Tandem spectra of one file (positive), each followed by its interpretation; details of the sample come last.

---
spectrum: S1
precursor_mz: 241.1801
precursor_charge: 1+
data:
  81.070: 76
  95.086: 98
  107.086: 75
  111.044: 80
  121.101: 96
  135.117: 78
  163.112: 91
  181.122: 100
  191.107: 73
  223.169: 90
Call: The ion is C14H25O3+. Estimated probability 0.99. RT = 9.2 min.
Assigned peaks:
81.070 = C6H9+
95.086 = C7H11+
107.086 = C8H11+
111.044 = C6H7O2+
121.101 = C9H13+
135.117 = C10H15+
163.112 = C11H15O+ (C3H10O2 lost)
181.122 = C11H17O2+ (C3H8O lost)
223.169 = C14H23O2+ (H2O lost)

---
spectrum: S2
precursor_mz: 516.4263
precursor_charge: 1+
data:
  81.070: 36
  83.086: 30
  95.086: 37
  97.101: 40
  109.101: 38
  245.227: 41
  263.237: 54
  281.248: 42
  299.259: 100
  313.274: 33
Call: C29H58NO6+; most likely C29H54O6 as [M+NH4]+. No structure assigned. Estimated probability 0.97. RT = 12.5 min.
Assigned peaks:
81.070 = C6H9+
83.086 = C6H11+
95.086 = C7H11+
97.101 = C7H13+
109.101 = C8H13+
245.227 = C18H29+
263.237 = C18H31O+
281.248 = C18H33O2+
299.259 = C18H35O3+
313.274 = C19H37O3+

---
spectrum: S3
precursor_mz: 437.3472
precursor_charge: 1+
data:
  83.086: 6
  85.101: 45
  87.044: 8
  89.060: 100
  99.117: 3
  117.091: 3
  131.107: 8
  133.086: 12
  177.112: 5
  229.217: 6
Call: The ion is C23H49O7+. Class: Organooxygen compounds. Estimated probability 1.00. RT = 10.6 min.
Assigned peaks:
83.086 = C6H11+
85.101 = C6H13+
87.044 = C4H7O2+
89.060 = C4H9O2+
131.107 = C7H15O2+
133.086 = C6H13O3+
177.112 = C8H17O4+
229.217 = C14H29O2+

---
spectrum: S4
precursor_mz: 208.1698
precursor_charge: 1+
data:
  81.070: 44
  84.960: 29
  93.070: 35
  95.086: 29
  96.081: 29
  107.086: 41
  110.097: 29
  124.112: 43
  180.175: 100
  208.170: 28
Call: The ion is C13H22NO+. Estimated probability 0.99. RT = 9.2 min.
Assigned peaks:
81.070 = C6H9+
93.070 = C7H9+
95.086 = C7H11+
96.081 = C6H10N+
107.086 = C8H11+
110.097 = C7H12N+ (C6H10O lost)
124.112 = C8H14N+ (C5H8O lost)
180.175 = C12H22N+ (CO lost)
208.170 = precursor

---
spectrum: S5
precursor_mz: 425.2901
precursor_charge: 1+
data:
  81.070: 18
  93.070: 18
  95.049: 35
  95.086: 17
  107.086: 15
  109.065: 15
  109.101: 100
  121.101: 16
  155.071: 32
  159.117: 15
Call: C24H41O6+; most likely C24H40O6 as [M+H]+. No structure assigned. Estimated probability 0.93. RT = 9.7 min.
Assigned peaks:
81.070 = C6H9+
93.070 = C7H9+
95.049 = C6H7O+
95.086 = C7H11+
107.086 = C8H11+
109.065 = C7H9O+
109.101 = C8H13+
121.101 = C9H13+
155.071 = C8H11O3+
159.117 = C12H15+

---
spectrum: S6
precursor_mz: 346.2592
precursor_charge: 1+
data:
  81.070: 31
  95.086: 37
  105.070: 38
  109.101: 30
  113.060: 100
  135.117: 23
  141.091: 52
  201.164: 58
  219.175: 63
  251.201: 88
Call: C18H36NO5+; most likely C18H32O5 as [M+NH4]+. No structure assigned. Estimated probability 0.96. RT = 10.3 min.
Assigned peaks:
81.070 = C6H9+
95.086 = C7H11+
105.070 = C8H9+
109.101 = C8H13+
113.060 = C6H9O2+
135.117 = C10H15+
141.091 = C8H13O2+
201.164 = C15H21+
219.175 = C15H23O+
251.201 = C16H27O2+ (C2H9NO3 lost)

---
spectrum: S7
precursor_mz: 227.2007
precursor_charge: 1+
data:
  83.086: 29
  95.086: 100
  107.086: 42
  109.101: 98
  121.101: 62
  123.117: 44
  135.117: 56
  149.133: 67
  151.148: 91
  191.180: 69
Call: The ion is C14H27O2+. Estimated probability 1.00. RT = 9.8 min.
Assigned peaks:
83.086 = C6H11+
95.086 = C7H11+
107.086 = C8H11+
109.101 = C8H13+
121.101 = C9H13+
123.117 = C9H15+
149.133 = C11H17+ (C3H10O2 lost)
151.148 = C11H19+ (C3H8O2 lost)
191.180 = C14H23+ (2 H2O lost)

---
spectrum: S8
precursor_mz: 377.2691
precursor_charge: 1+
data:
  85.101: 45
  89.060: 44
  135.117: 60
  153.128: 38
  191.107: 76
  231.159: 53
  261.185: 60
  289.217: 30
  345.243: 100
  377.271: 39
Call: C23H37O4+; most likely C23H36O4 as [M+H]+. No structure assigned. Estimated probability 0.92. RT = 11.4 min.
Assigned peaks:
85.101 = C6H13+
135.117 = C10H15+
153.128 = C10H17O+
191.107 = C12H15O2+
231.159 = C12H23O4+
261.185 = C17H25O2+
289.217 = C19H29O2+ (C4H8O2 lost)
345.243 = C22H33O3+ (CH4O lost)
377.271 = precursor

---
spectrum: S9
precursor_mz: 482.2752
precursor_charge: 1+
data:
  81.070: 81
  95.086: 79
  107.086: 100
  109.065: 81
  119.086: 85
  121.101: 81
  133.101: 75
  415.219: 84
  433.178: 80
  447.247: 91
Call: C25H40NO8+; most likely C25H36O8 as [M+NH4]+. No structure assigned. Estimated probability 0.96. RT = 9.0 min.
Candidates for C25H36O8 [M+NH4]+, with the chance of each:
9% fumigatonoid B, CC1C2C(=O)OC(C)(C2O)C23OOCC45CCC(=O)OC(C)(C)C4CCC(C)C5(CC12C)O3
5% fumigatonoid C, CC1C2C(=O)OC(C)(OC34OCC56CCC(=O)OC(C)(C)C5CCC(C)C6(CC13C)O4)C2O
86% other
Assigned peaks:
81.070 = C6H9+
95.086 = C7H11+
107.086 = C8H11+
109.065 = C7H9O+
119.086 = C9H11+
121.101 = C9H13+
133.101 = C10H13+

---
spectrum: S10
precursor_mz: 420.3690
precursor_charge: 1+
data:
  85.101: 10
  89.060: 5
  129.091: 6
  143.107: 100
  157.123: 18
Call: Best ion formula, uncertain: C23H50NO5+. This ion alone may not settle the call. Estimated probability 0.73. RT = 11.8 min.
Assigned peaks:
85.101 = C6H13+
129.091 = C7H13O2+
143.107 = C8H15O2+
157.123 = C9H17O2+

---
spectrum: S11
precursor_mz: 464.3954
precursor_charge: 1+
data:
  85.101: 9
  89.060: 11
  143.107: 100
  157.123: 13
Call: C25H54NO6+; most likely C25H50O6 as [M+NH4]+. No structure assigned. Class: Fatty Acyls. Estimated probability 0.97. RT = 11.7 min.
Assigned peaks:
85.101 = C6H13+
143.107 = C8H15O2+
157.123 = C9H17O2+

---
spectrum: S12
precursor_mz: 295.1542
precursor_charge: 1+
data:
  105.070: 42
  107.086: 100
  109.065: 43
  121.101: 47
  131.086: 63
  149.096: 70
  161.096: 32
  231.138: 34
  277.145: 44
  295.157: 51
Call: Unknown. RT = 13.9 min

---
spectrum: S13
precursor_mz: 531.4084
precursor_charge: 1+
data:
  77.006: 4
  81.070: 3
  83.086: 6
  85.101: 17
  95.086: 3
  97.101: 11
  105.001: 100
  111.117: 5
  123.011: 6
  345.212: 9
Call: C30H59O5S+; most likely C30H58O5S as [M+H]+. No structure assigned. Class: Carboxylic acids and derivatives. Estimated probability 0.97. RT = 11.6 min.
Candidates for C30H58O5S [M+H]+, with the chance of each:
30% Didodecyl 3,3'-sulphinylbispropionate, CCCCCCCCCCCCOC(=O)CC[S+]([O-])CCC(=O)OCCCCCCCCCCCC
4% CCCCCCCCCCCCOC(=O)CCSCCC(=O)OCCCCCCC(O)CCCCC
3% CCCCCCCCCCCCOC(=O)CCSCC(O)C(=O)OCCCCCCCCCCCC
3% CCCCCCCCCCCCOC(=O)CCSCCC(=O)OCCCCCCCCCCCCO (in silico)
60% other
Assigned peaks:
83.086 = C6H11+
85.101 = C6H13+
97.101 = C7H13+
105.001 = C3H5O2S+
111.117 = C8H15+
123.011 = C3H7O3S+

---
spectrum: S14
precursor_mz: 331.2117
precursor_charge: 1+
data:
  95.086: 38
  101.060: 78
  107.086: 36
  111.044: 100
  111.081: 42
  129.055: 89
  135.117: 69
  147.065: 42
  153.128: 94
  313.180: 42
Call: C17H31O6+; most likely C17H30O6 as [M+H]+. No structure assigned. Class: Fatty Acyls. Estimated probability 0.96. RT = 9.9 min.
Assigned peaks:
95.086 = C7H11+
101.060 = C5H9O2+
107.086 = C8H11+
111.044 = C6H7O2+
111.081 = C7H11O+
129.055 = C6H9O3+
135.117 = C10H15+
147.065 = C6H11O4+
153.128 = C10H17O+

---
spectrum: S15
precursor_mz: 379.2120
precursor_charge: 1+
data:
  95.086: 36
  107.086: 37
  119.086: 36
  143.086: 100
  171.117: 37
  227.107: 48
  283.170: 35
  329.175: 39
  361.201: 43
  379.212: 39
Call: The ion is C21H31O6+. Estimated probability 1.00. RT = 9.0 min.
Assigned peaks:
95.086 = C7H11+
107.086 = C8H11+
119.086 = C9H11+
143.086 = C11H11+
171.117 = C13H15+
283.170 = C19H23O2+ (C2H8O4 lost)
329.175 = C20H25O4+ (CH6O2 lost)
361.201 = C21H29O5+ (H2O lost)
379.212 = precursor

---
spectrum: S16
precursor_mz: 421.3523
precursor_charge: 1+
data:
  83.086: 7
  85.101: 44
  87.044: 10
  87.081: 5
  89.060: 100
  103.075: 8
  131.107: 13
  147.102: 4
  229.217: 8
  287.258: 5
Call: The ion is C23H49O6+. Class: Organooxygen compounds. Estimated probability 0.95. RT = 11.1 min.
Assigned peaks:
83.086 = C6H11+
85.101 = C6H13+
87.044 = C4H7O2+
87.081 = C5H11O+
103.075 = C5H11O2+
131.107 = C7H15O2+
229.217 = C14H29O2+
287.258 = C17H35O3+

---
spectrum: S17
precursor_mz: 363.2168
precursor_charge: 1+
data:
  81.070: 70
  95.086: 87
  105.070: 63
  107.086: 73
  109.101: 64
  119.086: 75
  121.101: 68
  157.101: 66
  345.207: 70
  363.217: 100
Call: C21H31O5+; most likely C21H30O5 as [M+H]+. No structure assigned. Estimated probability 0.86. RT = 9.6 min.
Assigned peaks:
81.070 = C6H9+
95.086 = C7H11+
105.070 = C8H9+
107.086 = C8H11+
109.101 = C8H13+
119.086 = C9H11+
121.101 = C9H13+
157.101 = C12H13+
345.207 = C21H29O4+ (H2O lost)
363.217 = precursor

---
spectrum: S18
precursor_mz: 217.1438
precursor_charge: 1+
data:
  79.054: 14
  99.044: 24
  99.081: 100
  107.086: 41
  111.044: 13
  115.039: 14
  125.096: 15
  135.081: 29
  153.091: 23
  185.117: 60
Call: C11H21O4+; most likely C11H20O4 as [M+H]+. No structure assigned. Estimated probability 0.98. RT = 8.8 min.
Assigned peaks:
79.054 = C6H7+
99.044 = C5H7O2+
99.081 = C6H11O+
107.086 = C8H11+
111.044 = C6H7O2+
115.039 = C5H7O3+
125.096 = C8H13O+ (C3H8O3 lost)
135.081 = C9H11O+ (C2H10O3 lost)
153.091 = C9H13O2+ (C2H8O2 lost)
185.117 = C10H17O3+ (CH4O lost)

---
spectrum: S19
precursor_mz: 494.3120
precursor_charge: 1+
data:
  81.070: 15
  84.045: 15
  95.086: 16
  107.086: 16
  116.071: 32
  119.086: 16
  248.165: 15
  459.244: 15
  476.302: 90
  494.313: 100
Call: The ion is C27H44NO7+. Estimated probability 1.00. RT = 9.0 min.
Assigned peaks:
81.070 = C6H9+
84.045 = C4H6NO+
95.086 = C7H11+
107.086 = C8H11+
116.071 = C5H10NO2+
119.086 = C9H11+
248.165 = C15H22NO2+
476.302 = C27H42NO6+ (H2O lost)
494.313 = precursor

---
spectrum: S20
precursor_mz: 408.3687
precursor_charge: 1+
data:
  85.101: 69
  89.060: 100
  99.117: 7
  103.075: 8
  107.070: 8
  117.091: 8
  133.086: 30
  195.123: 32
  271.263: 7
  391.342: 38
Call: C22H50NO5+; most likely C22H46O5 as [M+NH4]+. No structure assigned. Class: Organooxygen compounds. Estimated probability 0.95. RT = 11.4 min.
Candidates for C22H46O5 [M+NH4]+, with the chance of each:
5% CCCCCCCCCCCCOCCOCCOCC(C)OCC(C)O (in silico)
5% 2-[2-[2-(2-tetradecoxyethoxy)ethoxy]ethoxy]ethanol, CCCCCCCCCCCCCCOCCOCCOCCOCCO
90% other
Assigned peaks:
85.101 = C6H13+
99.117 = C7H15+
103.075 = C5H11O2+
107.070 = C4H11O3+
117.091 = C6H13O2+
195.123 = C8H19O5+
391.342 = C22H47O5+ (NH3 lost)

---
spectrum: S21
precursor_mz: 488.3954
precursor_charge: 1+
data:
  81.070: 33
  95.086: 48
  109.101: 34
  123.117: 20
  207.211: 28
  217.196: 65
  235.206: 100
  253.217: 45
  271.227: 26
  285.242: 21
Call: C27H54NO6+; most likely C27H50O6 as [M+NH4]+. No structure assigned. Estimated probability 0.95. RT = 12.0 min.
Assigned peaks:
81.070 = C6H9+
95.086 = C7H11+
109.101 = C8H13+
123.117 = C9H15+
207.211 = C15H27+
217.196 = C16H25+
235.206 = C16H27O+
253.217 = C16H29O2+
271.227 = C16H31O3+
285.242 = C17H33O3+

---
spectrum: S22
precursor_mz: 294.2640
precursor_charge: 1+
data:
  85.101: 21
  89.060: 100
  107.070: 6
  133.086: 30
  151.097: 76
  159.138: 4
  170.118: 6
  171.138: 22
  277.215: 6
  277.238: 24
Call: C15H36NO4+; most likely C15H32O4 as [M+NH4]+. No structure assigned. Class: Organooxygen compounds. Estimated probability 0.97. RT = 10.1 min.
Candidates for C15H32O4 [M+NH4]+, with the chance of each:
45% 2-[2-(2-nonoxyethoxy)ethoxy]ethanol, CCCCCCCCCOCCOCCOCCO
4% 2-[2-[2-(7-methyloctoxy)ethoxy]ethoxy]ethanol, CC(C)CCCCCCOCCOCCOCCO
51% other
Assigned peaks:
85.101 = C6H13+
107.070 = C4H11O3+
151.097 = C6H15O4+
159.138 = C9H19O2+
277.238 = C15H33O4+ (NH3 lost)

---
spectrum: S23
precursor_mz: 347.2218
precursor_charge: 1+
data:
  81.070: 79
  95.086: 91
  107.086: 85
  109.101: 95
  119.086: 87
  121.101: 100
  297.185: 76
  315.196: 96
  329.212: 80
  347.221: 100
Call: The ion is C21H31O4+. Estimated probability 1.00. RT = 10.0 min.
Assigned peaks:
81.070 = C6H9+
95.086 = C7H11+
107.086 = C8H11+
109.101 = C8H13+
119.086 = C9H11+
121.101 = C9H13+
297.185 = C20H25O2+ (CH6O2 lost)
315.196 = C20H27O3+ (CH4O lost)
329.212 = C21H29O3+ (H2O lost)
347.221 = precursor

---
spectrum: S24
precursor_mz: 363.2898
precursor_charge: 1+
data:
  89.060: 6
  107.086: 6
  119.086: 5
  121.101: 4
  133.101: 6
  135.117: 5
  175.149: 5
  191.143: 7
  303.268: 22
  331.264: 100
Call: The ion is C23H39O3+. Estimated probability 1.00. RT = 11.4 min.
Assigned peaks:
107.086 = C8H11+
119.086 = C9H11+
121.101 = C9H13+
133.101 = C10H13+
135.117 = C10H15+
175.149 = C13H19+
191.143 = C13H19O+
303.268 = C21H35O+ (C2H4O2 lost)
331.264 = C22H35O2+ (CH4O lost)

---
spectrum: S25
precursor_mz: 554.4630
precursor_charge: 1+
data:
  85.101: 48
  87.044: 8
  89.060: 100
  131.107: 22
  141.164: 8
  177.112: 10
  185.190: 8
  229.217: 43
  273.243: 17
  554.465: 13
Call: C29H64NO8+; most likely C29H60O8 as [M+NH4]+. No structure assigned. Class: Organooxygen compounds. Estimated probability 0.98. RT = 11.0 min.
Assigned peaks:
85.101 = C6H13+
87.044 = C4H7O2+
131.107 = C7H15O2+
141.164 = C10H21+
185.190 = C12H25O+
229.217 = C14H29O2+
273.243 = C16H33O3+
554.465 = precursor

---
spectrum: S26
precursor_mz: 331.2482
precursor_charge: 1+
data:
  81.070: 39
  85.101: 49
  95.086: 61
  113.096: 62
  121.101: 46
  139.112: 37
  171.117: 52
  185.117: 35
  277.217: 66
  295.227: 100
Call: C18H35O5+; most likely C18H34O5 as [M+H]+. No structure assigned. Estimated probability 0.94. RT = 9.2 min.
Assigned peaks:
81.070 = C6H9+
85.101 = C6H13+
95.086 = C7H11+
113.096 = C7H13O+
121.101 = C9H13+
139.112 = C9H15O+
171.117 = C13H15+
185.117 = C10H17O3+
277.217 = C18H29O2+ (3 H2O lost)
295.227 = C18H31O3+ (2 H2O lost)

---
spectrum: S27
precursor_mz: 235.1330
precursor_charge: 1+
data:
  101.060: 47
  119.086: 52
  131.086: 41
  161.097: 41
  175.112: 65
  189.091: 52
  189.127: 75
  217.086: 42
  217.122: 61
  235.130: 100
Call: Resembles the [M+H]+ spectrum of Damsin (C=C1C(=O)OC2C1CCC(C)C1CCC(=O)C12C, m/z 249.1485); the precursor differs by -CH2. So [M+H]+ of C14H18O3. Treat the relationship as a lead only. RT = 14.2 min.
Assigned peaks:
119.086 = C9H11+
131.086 = C10H11+
161.097 = C11H13O+ (C3H6O2 lost)
175.112 = C12H15O+ (C2H4O2 lost)
189.091 = C12H13O2+ (C2H6O lost)
189.127 = C13H17O+ (CH2O2 lost)
217.122 = C14H17O2+ (H2O lost)

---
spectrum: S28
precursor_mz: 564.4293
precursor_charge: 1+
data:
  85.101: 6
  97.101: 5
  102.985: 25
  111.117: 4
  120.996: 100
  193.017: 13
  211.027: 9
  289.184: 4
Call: The ion is C30H62NO6S+. Estimated probability 0.92. RT = 11.2 min.
Assigned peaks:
85.101 = C6H13+
97.101 = C7H13+
102.985 = C3H3O2S+
120.996 = C3H5O3S+
193.017 = C6H9O5S+
211.027 = C6H11O6S+

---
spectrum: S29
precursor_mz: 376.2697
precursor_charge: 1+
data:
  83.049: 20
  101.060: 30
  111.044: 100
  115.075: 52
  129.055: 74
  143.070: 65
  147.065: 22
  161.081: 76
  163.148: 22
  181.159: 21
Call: C19H38NO6+; most likely C19H34O6 as [M+NH4]+. No structure assigned. Class: Fatty Acyls. Estimated probability 1.00. RT = 10.3 min.
Assigned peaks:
83.049 = C5H7O+
101.060 = C5H9O2+
111.044 = C6H7O2+
115.075 = C6H11O2+
129.055 = C6H9O3+
143.070 = C7H11O3+
147.065 = C6H11O4+
161.081 = C7H13O4+
163.148 = C12H19+
181.159 = C12H21O+

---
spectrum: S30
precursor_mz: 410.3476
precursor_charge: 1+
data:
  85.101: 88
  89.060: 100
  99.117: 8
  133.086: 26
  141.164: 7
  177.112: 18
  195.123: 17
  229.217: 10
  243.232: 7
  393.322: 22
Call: C21H48NO6+; most likely C21H44O6 as [M+NH4]+. No structure assigned. Class: Organooxygen compounds. Estimated probability 0.98. RT = 10.7 min.
Candidates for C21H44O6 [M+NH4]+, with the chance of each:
11% 2-[2-[2-[2-(2-undecoxyethoxy)ethoxy]ethoxy]ethoxy]ethanol, CCCCCCCCCCCOCCOCCOCCOCCOCCO
6% CCCCCCCCCCOCC(C)OCCOCCOCCOCCO (in silico)
5% CCCCCCCCCCOCCCOCCOCCOCCOCCO (in silico)
78% other
Assigned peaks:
85.101 = C6H13+
99.117 = C7H15+
141.164 = C10H21+
195.123 = C8H19O5+
393.322 = C21H45O6+ (NH3 lost)

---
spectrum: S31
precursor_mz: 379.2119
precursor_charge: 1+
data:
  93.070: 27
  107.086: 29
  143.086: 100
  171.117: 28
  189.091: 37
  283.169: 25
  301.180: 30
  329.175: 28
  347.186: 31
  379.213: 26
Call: The ion is C21H31O6+. Estimated probability 1.00. RT = 9.4 min.
Assigned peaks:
93.070 = C7H9+
107.086 = C8H11+
143.086 = C11H11+
171.117 = C13H15+
189.091 = C12H13O2+
283.169 = C19H23O2+ (C2H8O4 lost)
301.180 = C19H25O3+ (C2H6O3 lost)
329.175 = C20H25O4+ (CH6O2 lost)
347.186 = C20H27O5+ (CH4O lost)
379.213 = precursor

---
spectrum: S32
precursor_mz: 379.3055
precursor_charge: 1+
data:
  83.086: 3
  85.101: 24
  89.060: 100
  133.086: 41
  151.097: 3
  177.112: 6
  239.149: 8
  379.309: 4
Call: The ion is C20H43O6+. Class: Organooxygen compounds. Estimated probability 1.00. RT = 10.4 min.
Assigned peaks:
85.101 = C6H13+
89.060 = C4H9O2+
133.086 = C6H13O3+
177.112 = C8H17O4+
239.149 = C10H23O6+
379.309 = precursor

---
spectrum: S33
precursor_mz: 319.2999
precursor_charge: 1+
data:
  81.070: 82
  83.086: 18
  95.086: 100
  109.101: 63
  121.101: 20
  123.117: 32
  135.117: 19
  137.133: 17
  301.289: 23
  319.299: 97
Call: The ion is C22H39O+. Estimated probability 1.00. RT = 12.1 min.
Assigned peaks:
81.070 = C6H9+
83.086 = C6H11+
95.086 = C7H11+
109.101 = C8H13+
121.101 = C9H13+
123.117 = C9H15+
135.117 = C10H15+
137.133 = C10H17+
301.289 = C22H37+ (H2O lost)
319.299 = precursor

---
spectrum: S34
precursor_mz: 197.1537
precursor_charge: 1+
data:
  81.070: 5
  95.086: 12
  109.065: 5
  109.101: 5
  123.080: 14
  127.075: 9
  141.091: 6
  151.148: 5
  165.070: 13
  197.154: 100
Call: The ion is C12H21O2+. Estimated probability 1.00. RT = 9.7 min.
Assigned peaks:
81.070 = C6H9+
95.086 = C7H11+
109.065 = C7H9O+ (C5H12O lost)
109.101 = C8H13+ (C4H8O2 lost)
123.080 = C8H11O+ (C4H10O lost)
127.075 = C7H11O2+ (C5H10 lost)
141.091 = C8H13O2+ (C4H8 lost)
151.148 = C11H19+ (CH2O2 lost)
197.154 = precursor

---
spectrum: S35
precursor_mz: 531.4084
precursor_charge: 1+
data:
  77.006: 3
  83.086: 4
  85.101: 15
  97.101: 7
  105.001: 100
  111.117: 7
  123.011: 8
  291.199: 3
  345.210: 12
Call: C30H59O5S+; most likely C30H58O5S as [M+H]+. No structure assigned. Class: Carboxylic acids and derivatives. Estimated probability 0.97. RT = 13.0 min.
Candidates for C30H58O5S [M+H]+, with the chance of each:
30% Didodecyl 3,3'-sulphinylbispropionate, CCCCCCCCCCCCOC(=O)CC[S+]([O-])CCC(=O)OCCCCCCCCCCCC
4% CCCCCCCCCCCCOC(=O)CCSCCC(=O)OCCCCCCC(O)CCCCC
3% CCCCCCCCCCCCOC(=O)CCSCC(O)C(=O)OCCCCCCCCCCCC
3% CCCCCCCCCCCCOC(=O)CCSCCC(=O)OCCCCCCCCCCCCO (in silico)
60% other
Assigned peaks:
83.086 = C6H11+
85.101 = C6H13+
97.101 = C7H13+
105.001 = C3H5O2S+
111.117 = C8H15+
123.011 = C3H7O3S+
345.210 = C18H33O4S+

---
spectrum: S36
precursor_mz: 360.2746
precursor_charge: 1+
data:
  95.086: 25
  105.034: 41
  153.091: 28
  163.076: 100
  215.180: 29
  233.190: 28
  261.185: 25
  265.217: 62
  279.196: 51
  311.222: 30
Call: C19H38NO5+; most likely C19H34O5 as [M+NH4]+. No structure assigned. Estimated probability 0.98. RT = 10.5 min.
Assigned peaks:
95.086 = C7H11+
105.034 = C7H5O+
153.091 = C9H13O2+
163.076 = C10H11O2+
215.180 = C16H23+
233.190 = C16H25O+
261.185 = C17H25O2+ (C2H13NO3 lost)
265.217 = C17H29O2+ (C2H9NO3 lost)
279.196 = C17H27O3+ (C2H11NO2 lost)
311.222 = C18H31O4+ (CH7NO lost)

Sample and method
Source given for the study: environmental samples
Instrument: Q Exactive
Study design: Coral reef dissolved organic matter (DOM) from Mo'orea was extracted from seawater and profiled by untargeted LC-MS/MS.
Setting: coral reef, Mo'orea
Material: seawater DOM (PPL extract)
Method: Q Exactive LC-MS/MS, PPL extract
Study: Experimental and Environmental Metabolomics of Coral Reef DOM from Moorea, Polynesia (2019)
